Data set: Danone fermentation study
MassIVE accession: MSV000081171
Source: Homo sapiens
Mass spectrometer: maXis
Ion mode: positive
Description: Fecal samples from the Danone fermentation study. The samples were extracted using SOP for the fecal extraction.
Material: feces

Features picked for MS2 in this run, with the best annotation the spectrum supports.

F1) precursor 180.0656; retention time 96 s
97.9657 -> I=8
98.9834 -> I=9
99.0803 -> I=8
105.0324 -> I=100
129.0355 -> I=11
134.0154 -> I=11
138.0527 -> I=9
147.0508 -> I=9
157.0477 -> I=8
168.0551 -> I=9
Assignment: Ion formula C9H10NO3+; adduct and structure open. (p = 0.93).
Peak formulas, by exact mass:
  105.0324: C7H5O+ (loss of C2H5NO2)

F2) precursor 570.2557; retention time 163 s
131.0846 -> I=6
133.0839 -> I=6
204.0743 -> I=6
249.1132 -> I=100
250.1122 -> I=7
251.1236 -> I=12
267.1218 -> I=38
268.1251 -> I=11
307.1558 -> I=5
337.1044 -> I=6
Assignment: Ion formula C27H40NO12+; adduct and structure open. Class: Lignan glycosides. (p = 0.99).
Peak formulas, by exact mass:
  267.1218: C14H19O5+
  249.1132: C17H15NO+•
  131.0846: C10H11+

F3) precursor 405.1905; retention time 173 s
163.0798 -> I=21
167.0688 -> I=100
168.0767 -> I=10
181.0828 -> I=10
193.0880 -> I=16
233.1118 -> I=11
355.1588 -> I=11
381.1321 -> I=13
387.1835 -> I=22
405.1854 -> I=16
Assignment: Ion formula C22H29O7+; adduct and structure open. (p = 0.94).
Peak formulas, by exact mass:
  405.1854: C22H29O7+ precursor
  168.0767: C9H12O3+•
  167.0688: C9H11O3+

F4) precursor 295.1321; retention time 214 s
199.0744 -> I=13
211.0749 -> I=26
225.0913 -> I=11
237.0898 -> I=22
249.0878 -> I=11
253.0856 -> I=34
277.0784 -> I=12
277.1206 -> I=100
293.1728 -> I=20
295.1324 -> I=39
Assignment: Ion formula C19H19O3+; adduct and structure open. (p = 0.94).
Peak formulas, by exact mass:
  295.1324: C19H19O3+ precursor
  277.1206: C19H17O2+ (loss of H2O)
  253.0856: C16H13O3+ (loss of C3H6)
  237.0898: C16H13O2+ (loss of C3H6O)
  225.0913: C15H13O2+ (loss of C4H6O)
  211.0749: C14H11O2+ (loss of C5H8O)
  199.0744: C13H11O2+ (loss of C6H8O)

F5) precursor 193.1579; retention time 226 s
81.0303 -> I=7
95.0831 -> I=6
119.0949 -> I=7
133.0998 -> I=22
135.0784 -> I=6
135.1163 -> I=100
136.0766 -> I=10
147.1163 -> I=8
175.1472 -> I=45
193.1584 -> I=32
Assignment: Ion formula C13H21O+; adduct and structure open. (p = 0.98).
Peak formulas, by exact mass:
  193.1584: C13H21O+ precursor
  175.1472: C13H19+ (loss of H2O)
  147.1163: C11H15+ (loss of C2H6O)
  135.1163: C10H15+ (loss of C3H6O)
  133.0998: C10H13+ (loss of C3H8O)
Ranked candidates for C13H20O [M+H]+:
  Ionone, CC(=O)C=CC1C(C)=CCCC1(C)C 44%
  1-(3-methyl-6-prop-1-en-2-ylcyclohex-2-en-1-yl)propan-2-one, C=C(C)C1CCC(C)=CC1CC(C)=O 5%
  something else 51%

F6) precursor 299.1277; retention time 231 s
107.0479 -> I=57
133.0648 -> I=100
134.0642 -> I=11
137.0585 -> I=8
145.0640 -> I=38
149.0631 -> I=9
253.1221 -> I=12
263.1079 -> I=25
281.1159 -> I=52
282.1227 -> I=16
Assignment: [M+H]+ of C18H18O4. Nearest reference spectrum Enterolactone, O=C1OCC(Cc2cccc(O)c2)C1Cc1cccc(O)c1; the fit is partial, so an isomer is as likely. Belongs to Lignans, neolignans and related compounds > Furanoid lignans.
Peak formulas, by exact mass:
  282.1227: C18H18O3+•
  281.1159: C18H17O3+ (loss of H2O)
  253.1221: C17H17O2+ (loss of CH2O2)
  145.0640: C10H9O+ (loss of C8H10O3)
  133.0648: C9H9O+ (loss of C9H10O3)
  107.0479: C7H7O+ (loss of C11H12O3)

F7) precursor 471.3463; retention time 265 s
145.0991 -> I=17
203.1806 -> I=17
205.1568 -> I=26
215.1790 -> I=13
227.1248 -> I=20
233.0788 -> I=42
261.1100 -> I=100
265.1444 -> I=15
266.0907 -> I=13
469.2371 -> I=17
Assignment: Ion formula C30H47O4+; adduct and structure open. (p = 0.99).
Peak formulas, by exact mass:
  261.1100: C15H17O4+
  233.0788: C13H13O4+
  215.1790: C16H23+
  205.1568: C14H21O+
Ranked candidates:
  euscaphic acid, CC1CCC2(C(=O)O)CCC3(C)C(=CCC4C5(C)CC(O)C(O)C(C)(C)C5CCC43C)C2C1(C)O as [M+H-H2O]+ 26%
  Gypsogenin, CC1(C)CCC2(C(=O)O)CCC3(C)C(=CCC4C5(C)CCC(O)C(C)(C=O)C5CCC43C)C2C1 as [M+H]+ 6%
  Asiatic Acid, CC1CCC2(C(=O)O)CCC3(C)C(=CCC4C5(C)CC(O)C(O)C(C)(CO)C5CCC43C)C2C1C as [M+H-H2O]+ 4%
  bayogenin, CC1(C)CCC2(C(=O)O)CCC3(C)C(=CCC4C5(C)CC(O)C(O)C(C)(CO)C5CCC43C)C2C1 as [M+H-H2O]+ 4%
  something else 60%

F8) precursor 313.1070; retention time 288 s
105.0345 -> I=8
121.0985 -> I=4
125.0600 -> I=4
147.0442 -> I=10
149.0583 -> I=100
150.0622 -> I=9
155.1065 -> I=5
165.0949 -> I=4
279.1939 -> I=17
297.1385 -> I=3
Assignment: Ion formula C18H17O5+; adduct and structure open. (p = 0.95).
Peak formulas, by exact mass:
  149.0583: C9H9O2+ (loss of C9H8O3)
  147.0442: C9H7O2+ (loss of C9H10O3)
  125.0600: C7H9O2+ (loss of C11H8O3)
